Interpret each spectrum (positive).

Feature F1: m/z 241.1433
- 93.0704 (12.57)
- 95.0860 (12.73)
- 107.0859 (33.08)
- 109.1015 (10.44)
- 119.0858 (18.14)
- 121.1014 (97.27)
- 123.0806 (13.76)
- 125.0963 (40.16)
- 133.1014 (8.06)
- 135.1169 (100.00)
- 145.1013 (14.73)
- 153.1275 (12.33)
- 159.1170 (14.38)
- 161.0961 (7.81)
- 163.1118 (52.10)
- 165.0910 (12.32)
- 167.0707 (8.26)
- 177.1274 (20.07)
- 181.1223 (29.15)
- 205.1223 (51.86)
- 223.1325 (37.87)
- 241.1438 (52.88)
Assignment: C13H21O4+; most likely C13H20O4 as [M+H]+. No structure assigned. Retention 499 s.
Peak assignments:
93.0704 C7H9+
95.0860 C7H11+
107.0859 C8H11+
109.1015 C8H13+
119.0858 C9H11+
121.1014 C9H13+
123.0806 C8H11O+
125.0963 C8H13O+
135.1169 C10H15+
153.1275 C10H17O+ loss of C3H4O3
159.1170 C12H15+ loss of CH6O4
161.0961 C11H13O+ loss of C2H8O3
163.1118 C11H15O+ loss of C2H6O3
165.0910 C10H13O2+ loss of C3H8O2
167.0707 C9H11O3+ loss of C4H10O
177.1274 C12H17O+ loss of CH2O2 + H2O
181.1223 C11H17O2+ loss of C2H4O2
205.1223 C13H17O2+ loss of 2 H2O
223.1325 C13H19O3+ loss of H2O
241.1438 C13H21O4+ (precursor)

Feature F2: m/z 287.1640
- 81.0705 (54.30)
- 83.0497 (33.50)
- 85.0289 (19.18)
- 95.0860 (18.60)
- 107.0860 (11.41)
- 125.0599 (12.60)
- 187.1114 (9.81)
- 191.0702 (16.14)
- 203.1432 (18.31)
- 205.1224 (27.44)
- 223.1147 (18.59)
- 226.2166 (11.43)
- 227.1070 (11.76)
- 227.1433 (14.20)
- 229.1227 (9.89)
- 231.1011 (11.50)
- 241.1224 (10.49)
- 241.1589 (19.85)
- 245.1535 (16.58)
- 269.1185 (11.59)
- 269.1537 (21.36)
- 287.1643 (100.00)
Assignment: Ion formula C18H23O3+; adduct and structure open. Retention 499 s.
Peak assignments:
81.0705 C6H9+
83.0497 C5H7O+
85.0289 C4H5O2+
95.0860 C7H11+
107.0860 C8H11+
125.0599 C7H9O2+
187.1114 C13H15O+
191.0702 C11H11O3+ loss of C7H12
203.1432 C14H19O+ loss of C4H4O2
205.1224 C13H17O2+ loss of C5H6O
227.1070 C15H15O2+ loss of C3H8O
227.1433 C16H19O+ loss of C2H4O2
229.1227 C15H17O2+ loss of C3H6O
241.1224 C16H17O2+ loss of C2H6O
241.1589 C17H21O+ loss of CH2O2
245.1535 C16H21O2+ loss of C2H2O
269.1537 C18H21O2+ loss of H2O
287.1643 C18H23O3+ (precursor)

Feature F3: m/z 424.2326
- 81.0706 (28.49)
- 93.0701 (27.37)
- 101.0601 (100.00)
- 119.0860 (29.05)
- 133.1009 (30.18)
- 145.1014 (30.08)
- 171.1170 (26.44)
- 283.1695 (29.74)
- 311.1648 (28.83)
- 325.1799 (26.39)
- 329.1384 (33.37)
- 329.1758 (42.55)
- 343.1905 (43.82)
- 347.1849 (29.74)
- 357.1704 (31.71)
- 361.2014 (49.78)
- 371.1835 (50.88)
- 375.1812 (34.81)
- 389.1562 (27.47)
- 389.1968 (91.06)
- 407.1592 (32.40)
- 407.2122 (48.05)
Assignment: C22H34NO7+; most likely C22H30O7 as [M+NH4]+. No structure assigned. Retention 502 s.
Peak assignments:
81.0706 C6H9+
93.0701 C7H9+
101.0601 C5H9O2+
119.0860 C9H11+
171.1170 C13H15+
283.1695 C19H23O2+
311.1648 C20H23O3+
325.1799 C21H25O3+ loss of CH9NO4
329.1384 C19H21O5+ loss of C3H13NO2
329.1758 C20H25O4+ loss of C2H9NO3
343.1905 C21H27O4+ loss of CH7NO3
357.1704 C21H25O5+ loss of CH9NO2
361.2014 C21H29O5+ loss of CH5NO2
375.1812 C21H27O6+ loss of CH7NO
389.1968 C22H29O6+ loss of H2O + NH3

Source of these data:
MS platform: Q Exactive
Preparation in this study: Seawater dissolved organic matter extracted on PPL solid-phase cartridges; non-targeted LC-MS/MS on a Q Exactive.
Run details: run type: pooled QC
Project: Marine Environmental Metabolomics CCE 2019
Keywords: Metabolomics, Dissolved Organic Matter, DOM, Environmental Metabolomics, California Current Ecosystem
